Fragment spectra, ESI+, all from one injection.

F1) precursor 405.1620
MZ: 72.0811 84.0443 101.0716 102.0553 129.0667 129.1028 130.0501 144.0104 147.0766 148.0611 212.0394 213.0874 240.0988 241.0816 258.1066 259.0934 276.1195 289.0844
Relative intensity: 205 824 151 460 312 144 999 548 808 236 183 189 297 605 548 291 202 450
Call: Likely formula C15H24N4O9 ([M+H]+, ion C15H25N4O9+). Elutes at 1.0 min. Collision energy 32.

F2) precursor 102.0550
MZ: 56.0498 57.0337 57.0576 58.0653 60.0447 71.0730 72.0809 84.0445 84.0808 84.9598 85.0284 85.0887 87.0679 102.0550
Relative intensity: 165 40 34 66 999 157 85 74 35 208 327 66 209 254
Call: Composition C4H8NO2+; not identified further. Elutes at 1.0 min. Collision energy 32.

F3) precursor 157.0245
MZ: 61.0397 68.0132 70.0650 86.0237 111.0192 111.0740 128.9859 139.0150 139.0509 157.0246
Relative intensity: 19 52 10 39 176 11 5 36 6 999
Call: Likely formula C5H4N2O4 ([M+H]+, ion C5H5N2O4+). Elutes at 1.0 min. Collision energy 32.
Possible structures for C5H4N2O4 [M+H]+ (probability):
  Orotic acid, O=C(O)c1cc(O)nc(O)n1, p=35%
  5-hydroxy-6-oxo-1H-pyrimidine-2-carboxylic acid, O=C(O)c1ncc(O)c(=O)[nH]1, p=7%
  4,6-dioxo-1H-pyrimidine-2-carboxylic acid, O=C1CC(=O)NC(C(=O)O)=N1 (in silico), p=3%
  something else, p=55%

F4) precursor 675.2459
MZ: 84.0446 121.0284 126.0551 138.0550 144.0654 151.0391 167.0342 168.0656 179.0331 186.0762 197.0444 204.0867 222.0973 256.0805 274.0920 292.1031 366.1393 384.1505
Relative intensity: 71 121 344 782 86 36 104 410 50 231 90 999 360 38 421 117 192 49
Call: Putatively 3'-SLN (C25H42N2O19, [M+H]+): CC(=O)NC1C(O)OC(CO)C(OC2OC(CO)C(O)C(OC3(C(=O)O)CC(O)C(NC(C)=O)C(C(O)C(O)CO)O3)C2O)C1O Alternative with the same formula: 6'-SLN (CC(=O)NC1C(O)OC(CO)C(OC2OC(COC3(C(=O)O)CC(O)C(NC(C)=O)C(C(O)C(O)CO)O3)C(O)C(O)C2O)C1O). Elutes at 0.9 min. Collision energy 32.

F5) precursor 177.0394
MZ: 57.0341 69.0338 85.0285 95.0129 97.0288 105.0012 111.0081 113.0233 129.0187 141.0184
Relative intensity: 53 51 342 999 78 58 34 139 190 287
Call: C6H8O6, seen as [M+H]+. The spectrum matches Ascorbic acid, O=C1OC(C(O)CO)C(O)=C1O (MSI level 2). Ambiguous: OCC(O)c1oc(O)c(O)c1O fits too. Elutes at 0.9 min. Collision energy 32.

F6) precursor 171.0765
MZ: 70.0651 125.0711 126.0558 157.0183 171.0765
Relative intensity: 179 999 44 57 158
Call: Composition C7H11N2O3+; not identified further. Possibly formed in the source. Elutes at 1.0 min. Collision energy 32.

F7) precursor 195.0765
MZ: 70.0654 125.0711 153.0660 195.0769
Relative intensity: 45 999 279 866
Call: Composition C9H11N2O3+; not identified further. Possibly formed in the source. Elutes at 1.0 min. Collision energy 32.

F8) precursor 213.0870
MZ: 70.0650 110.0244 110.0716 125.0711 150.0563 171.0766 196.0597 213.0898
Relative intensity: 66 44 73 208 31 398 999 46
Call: Composition C9H13N2O4+; not identified further. Elutes at 1.0 min. Collision energy 32.
Possible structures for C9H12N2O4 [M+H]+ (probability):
  2-amino-5-(2,5-dioxopyrrol-1-yl)pentanoic acid, NC(CCCN1C(=O)C=CC1=O)C(=O)O, p=30%
  something else, p=70%

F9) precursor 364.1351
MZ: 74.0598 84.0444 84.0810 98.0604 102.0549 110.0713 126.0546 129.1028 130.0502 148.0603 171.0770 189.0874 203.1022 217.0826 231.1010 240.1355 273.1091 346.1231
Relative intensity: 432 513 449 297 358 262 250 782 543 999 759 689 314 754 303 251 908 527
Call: Likely formula C13H21N3O9 ([M+H]+, ion C13H22N3O9+). Elutes at 1.0 min. Collision energy 32.

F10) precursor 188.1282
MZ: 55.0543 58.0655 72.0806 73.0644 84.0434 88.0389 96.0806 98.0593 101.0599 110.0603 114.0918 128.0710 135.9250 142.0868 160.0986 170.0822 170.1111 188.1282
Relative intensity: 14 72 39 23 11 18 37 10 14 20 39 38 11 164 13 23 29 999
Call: Composition C9H18NO3+; not identified further. Elutes at 0.9 min. Collision energy 32.

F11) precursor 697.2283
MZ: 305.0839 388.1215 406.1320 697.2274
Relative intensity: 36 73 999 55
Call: 6'-SLN, CC(=O)NC1C(O)OC(CO)C(OC2OC(COC3(C(=O)O)CC(O)C(NC(C)=O)C(C(O)C(O)CO)O3)C(O)C(O)C2O)C1O or a close isomer (C25H42N2O19, [M+Na]+). Class: Organooxygen compounds. Elutes at 0.9 min. Collision energy 32.
Possible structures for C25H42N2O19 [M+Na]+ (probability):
  CC(=O)NC1C(O)OC(COC2(C(=O)O)CC(O)C(NC(C)=O)C(C(O)C(O)CO)O2)C(OC2OC(CO)C(O)C(O)C2O)C1O, p=7%
  3'-SLN, CC(=O)NC1C(O)OC(CO)C(OC2OC(CO)C(O)C(OC3(C(=O)O)CC(O)C(NC(C)=O)C(C(O)C(O)CO)O3)C2O)C1O, p=7%
  CC(=O)NC1C(O)OC(CO)C(OC2OC(CO)C(OC3(C(=O)O)CC(O)C(NC(C)=O)C(C(O)C(O)CO)O3)C(O)C2O)C1O, p=7%
  6'-SLN, CC(=O)NC1C(O)OC(CO)C(OC2OC(COC3(C(=O)O)CC(O)C(NC(C)=O)C(C(O)C(O)CO)O3)C(O)C(O)C2O)C1O, p=6%
  Adgggg, CC(=O)NC1C(O)CC(OC2C(O)C(CO)OC(OC3C(O)C(CO)OC(O)C3NC(C)=O)C2O)(C(=O)O)OC1C(O)C(O)CO, p=4%
  something else, p=69%

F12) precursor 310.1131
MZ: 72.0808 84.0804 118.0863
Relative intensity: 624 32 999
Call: Likely formula C11H19NO9 ([M+H]+, ion C11H20NO9+). Class: Carboxylic acids and derivatives. Elutes at 0.9 min. Collision energy 32.
Possible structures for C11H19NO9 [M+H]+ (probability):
  CC(C)C(NC(=O)C(O)C(O)C(O)C(O)C(=O)O)C(=O)O (in silico), p=16%
  something else, p=84%

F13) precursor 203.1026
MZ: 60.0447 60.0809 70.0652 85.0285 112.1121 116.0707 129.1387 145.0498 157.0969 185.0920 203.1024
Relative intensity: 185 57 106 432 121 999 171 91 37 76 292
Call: Composition C8H15N2O4+; not identified further. Class: Carboxylic acids and derivatives. Elutes at 0.9 min. Collision energy 32.

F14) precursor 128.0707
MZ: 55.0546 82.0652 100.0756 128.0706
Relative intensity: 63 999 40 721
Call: Composition C6H10NO2+; not identified further. Elutes at 1.0 min. Collision energy 32.

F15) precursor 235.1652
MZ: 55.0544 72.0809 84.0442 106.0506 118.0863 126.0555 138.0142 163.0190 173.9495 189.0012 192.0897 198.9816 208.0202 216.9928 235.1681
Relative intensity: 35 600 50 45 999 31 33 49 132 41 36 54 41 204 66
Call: Composition C10H23N2O4+; not identified further. Class: Carboxylic acids and derivatives. Elutes at 1.0 min. Collision energy 32.

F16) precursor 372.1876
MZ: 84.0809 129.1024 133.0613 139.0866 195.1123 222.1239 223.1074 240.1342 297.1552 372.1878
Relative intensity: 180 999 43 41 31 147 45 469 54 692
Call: Likely formula C15H25N5O6 ([M+H]+, ion C15H26N5O6+). Elutes at 0.9 min. Collision energy 32.
Possible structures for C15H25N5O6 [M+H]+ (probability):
  NCCCCC(NC(=O)C1CCC(=O)N1)C(=O)NCC(=O)NCC(=O)O (in silico), p=20%
  something else, p=80%

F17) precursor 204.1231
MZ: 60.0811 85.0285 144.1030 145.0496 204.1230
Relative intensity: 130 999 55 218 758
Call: Composition C9H18NO4+; not identified further. Elutes at 1.0 min. Collision energy 32.

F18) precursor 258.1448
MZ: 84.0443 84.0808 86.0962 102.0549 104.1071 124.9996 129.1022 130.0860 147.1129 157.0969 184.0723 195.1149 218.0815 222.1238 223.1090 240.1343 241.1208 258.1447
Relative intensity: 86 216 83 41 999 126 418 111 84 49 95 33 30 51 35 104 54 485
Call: Likely formula C11H19N3O4 ([M+H]+, ion C11H20N3O4+). Elutes at 0.9 min. Collision energy 32.
Possible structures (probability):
  NC(CCC(=O)NC1CCCCNC1=O)C(=O)O as [M+H]+ (in silico), p=15%
  gamma-Glutamyllysine, NCCCCC(NC(=O)CCC(N)C(=O)O)C(=O)O as [M+H-H2O]+, p=4%
  4-amino-5-oxo-5-[(2-oxoazepan-3-yl)amino]pentanoic acid, NC(CCC(=O)O)C(=O)NC1CCCCNC1=O as [M+H]+, p=3%
  something else, p=78%

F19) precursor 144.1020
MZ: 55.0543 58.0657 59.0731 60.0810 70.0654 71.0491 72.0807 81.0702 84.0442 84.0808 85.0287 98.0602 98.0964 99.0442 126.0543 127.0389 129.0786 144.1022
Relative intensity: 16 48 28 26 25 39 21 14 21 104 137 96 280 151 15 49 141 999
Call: Composition C7H14NO2+; not identified further. Elutes at 1.0 min. Collision energy 32.

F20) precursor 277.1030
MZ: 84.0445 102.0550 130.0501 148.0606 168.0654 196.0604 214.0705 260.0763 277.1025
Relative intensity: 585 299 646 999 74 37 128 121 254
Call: [M+H]+ of .gamma.-Glutamyl-L-glutamic Acid (C10H16N2O7); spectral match. NC(CCC(=O)NC(CCC(=O)O)C(=O)O)C(=O)O. Elutes at 0.9 min. Collision energy 32.

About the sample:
Organism or sample type: Homo sapiens
MS platform: Thermo Q Exactive HF-X Orbitrap
Preparation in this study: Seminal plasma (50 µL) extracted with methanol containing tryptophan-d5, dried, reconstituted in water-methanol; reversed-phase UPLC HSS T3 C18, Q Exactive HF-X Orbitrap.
This injection: material: seminal plasma; birth outcome: Live birth; clinical group: normal semen quality; chromatography: Reversed phase; Acquity UPLC HSS T3 C18 (100 x 2.1mm, 1.8um)
Title: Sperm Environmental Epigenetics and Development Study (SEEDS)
